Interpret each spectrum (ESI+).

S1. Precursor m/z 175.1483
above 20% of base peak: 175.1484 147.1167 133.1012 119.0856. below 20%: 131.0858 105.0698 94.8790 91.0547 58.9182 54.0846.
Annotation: Ion formula C13H19+; adduct and structure open. Estimated probability 1.00. Retention time: 17.8 min.
Peak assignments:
  91.0547: C7H7+ (C6H12 lost)
  105.0698: C8H9+ (C5H10 lost)
  119.0856: C9H11+ (C4H8 lost)
  131.0858: C10H11+ (C3H8 lost)
  133.1012: C10H13+ (C3H6 lost)
  147.1167: C11H15+ (C2H4 lost)
  175.1484: precursor

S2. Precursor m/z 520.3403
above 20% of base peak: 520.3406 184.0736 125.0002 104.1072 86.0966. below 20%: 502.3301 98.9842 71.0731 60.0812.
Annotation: [M+H]+ of LPC 18:2, C26H50NO7P (rule-based lipid annotation). Retention time: 17.9 min.
Peak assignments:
  60.0812: C3H10N+
  86.0966: C5H12N+
  98.9842: H4O4P+
  104.1072: C5H14NO+
  125.0002: C2H6O4P+
  184.0736: C5H15NO4P+
  502.3301: C26H49NO6P+ (H2O lost)
  520.3406: precursor

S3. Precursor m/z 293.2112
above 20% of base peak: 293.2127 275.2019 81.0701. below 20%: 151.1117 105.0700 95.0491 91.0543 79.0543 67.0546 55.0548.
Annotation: Ion formula C18H29O3+; adduct and structure open. Estimated probability 1.00. Retention time: 17.9 min.
Peak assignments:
  55.0548: C4H7+
  67.0546: C5H7+
  79.0543: C6H7+
  81.0701: C6H9+
  91.0543: C7H7+
  95.0491: C6H7O+
  105.0700: C8H9+
  151.1117: C10H15O+
  275.2019: C18H27O2+ (H2O lost)
  293.2127: precursor

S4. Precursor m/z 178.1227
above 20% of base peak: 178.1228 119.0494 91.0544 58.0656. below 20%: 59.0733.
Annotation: Ion formula C11H16NO+; adduct and structure open. Estimated probability 1.00. Retention time: 17.9 min.
Peak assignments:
  58.0656: C3H8N+
  91.0544: C7H7+ (C4H9NO lost)
  119.0494: C8H7O+ (C3H9N lost)
  178.1228: precursor
Structure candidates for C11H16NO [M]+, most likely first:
  (3-formylphenyl)methyl-trimethylazanium, C[N+](C)(C)Cc1cccc(C=O)c1 (34%)
  (2-formylphenyl)methyl-trimethylazanium, C[N+](C)(C)Cc1ccccc1C=O (27%)
  trimethyl(phenacyl)azanium, C[N+](C)(C)CC(=O)c1ccccc1 (16%)
  (4-formylphenyl)methyl-trimethylazanium, C[N+](C)(C)Cc1ccc(C=O)cc1 (4%)
  other (19%)

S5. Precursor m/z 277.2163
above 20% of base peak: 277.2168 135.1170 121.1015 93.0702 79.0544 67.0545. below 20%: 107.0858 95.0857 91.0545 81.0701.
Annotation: Ion formula C18H29O2+; adduct and structure open. Estimated probability 1.00. Retention time: 17.9 min.
Peak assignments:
  67.0545: C5H7+
  79.0544: C6H7+
  81.0701: C6H9+
  91.0545: C7H7+
  93.0702: C7H9+
  95.0857: C7H11+
  107.0858: C8H11+
  121.1015: C9H13+
  135.1170: C10H15+
  277.2168: precursor

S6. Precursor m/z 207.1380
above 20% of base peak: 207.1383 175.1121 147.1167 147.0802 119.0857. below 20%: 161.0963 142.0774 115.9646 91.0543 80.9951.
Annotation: Ion formula C13H19O2+; adduct and structure open. Estimated probability 1.00. Retention time: 17.9 min.
Peak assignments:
  91.0543: C7H7+
  119.0857: C9H11+ (C4H8O2 lost)
  147.0802: C10H11O+ (C3H8O lost)
  147.1167: C11H15+ (C2H4O2 lost)
  161.0963: C11H13O+ (C2H6O lost)
  175.1121: C12H15O+ (CH4O lost)
  207.1383: precursor

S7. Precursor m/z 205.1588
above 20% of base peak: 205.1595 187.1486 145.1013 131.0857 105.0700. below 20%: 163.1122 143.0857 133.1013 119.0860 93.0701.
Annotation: Ion formula C14H21O+; adduct and structure open. Estimated probability 1.00. Retention time: 17.9 min.
Peak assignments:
  93.0701: C7H9+
  105.0700: C8H9+
  119.0860: C9H11+ (C5H10O lost)
  131.0857: C10H11+ (C4H10O lost)
  133.1013: C10H13+ (C4H8O lost)
  143.0857: C11H11+ (C3H10O lost)
  145.1013: C11H13+ (C3H8O lost)
  163.1122: C11H15O+ (C3H6 lost)
  187.1486: C14H19+ (H2O lost)
  205.1595: precursor

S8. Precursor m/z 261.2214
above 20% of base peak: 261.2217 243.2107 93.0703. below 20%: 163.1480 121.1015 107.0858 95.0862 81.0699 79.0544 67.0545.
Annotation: Ion formula C18H29O+; adduct and structure open. Estimated probability 1.00. Retention time: 18.0 min.
Peak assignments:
  67.0545: C5H7+
  79.0544: C6H7+
  81.0699: C6H9+
  93.0703: C7H9+
  95.0862: C7H11+
  107.0858: C8H11+
  121.1015: C9H13+
  163.1480: C12H19+ (C6H10O lost)
  243.2107: C18H27+ (H2O lost)
  261.2217: precursor

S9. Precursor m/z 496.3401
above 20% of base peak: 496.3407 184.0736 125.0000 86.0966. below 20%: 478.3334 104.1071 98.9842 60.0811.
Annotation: lysophosphatidylcholine; LPC 16:0; C24H50NO7P; [M+H]+. Retention time: 18.0 min.
Peak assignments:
  60.0811: C3H10N+
  86.0966: C5H12N+
  98.9842: H4O4P+
  104.1071: C5H14NO+
  125.0000: C2H6O4P+
  184.0736: C5H15NO4P+
  496.3407: precursor

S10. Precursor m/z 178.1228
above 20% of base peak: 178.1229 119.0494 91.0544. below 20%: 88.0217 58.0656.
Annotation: Ion formula C11H16NO+; adduct and structure open. Estimated probability 1.00. Retention time: 18.0 min.
Peak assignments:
  58.0656: C3H8N+
  91.0544: C7H7+ (C4H9NO lost)
  119.0494: C8H7O+ (C3H9N lost)
  178.1229: precursor
Structure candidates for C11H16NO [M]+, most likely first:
  (3-formylphenyl)methyl-trimethylazanium, C[N+](C)(C)Cc1cccc(C=O)c1 (34%)
  (2-formylphenyl)methyl-trimethylazanium, C[N+](C)(C)Cc1ccccc1C=O (27%)
  trimethyl(phenacyl)azanium, C[N+](C)(C)CC(=O)c1ccccc1 (16%)
  (4-formylphenyl)methyl-trimethylazanium, C[N+](C)(C)Cc1ccc(C=O)cc1 (4%)
  other (19%)

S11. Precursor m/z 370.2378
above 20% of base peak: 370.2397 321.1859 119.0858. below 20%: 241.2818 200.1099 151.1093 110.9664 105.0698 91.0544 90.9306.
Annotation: Ion formula C23H32NO3+; adduct and structure open. Estimated probability 0.99. Retention time: 18.1 min.
Peak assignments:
  91.0544: C7H7+
  105.0698: C8H9+
  119.0858: C9H11+
  321.1859: C22H25O2+ (CH7NO lost)
  370.2397: precursor

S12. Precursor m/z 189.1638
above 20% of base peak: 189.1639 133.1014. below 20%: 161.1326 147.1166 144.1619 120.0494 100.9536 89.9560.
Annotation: Ion formula C14H21+; adduct and structure open. Estimated probability 0.99. Retention time: 18.1 min.
Peak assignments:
  133.1014: C10H13+ (C4H8 lost)
  147.1166: C11H15+ (C3H6 lost)
  161.1326: C12H17+ (C2H4 lost)
  189.1639: precursor

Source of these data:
Organism: Camellia sinensis
Mass spectrometer: Thermo Q-Exactive Focus
Factory: Sichuan Ya 'an Tea Factory Co. Ltd
Material: dark tea leaves
Time: 1 years storage
Treatment: Jin-jian tea
Data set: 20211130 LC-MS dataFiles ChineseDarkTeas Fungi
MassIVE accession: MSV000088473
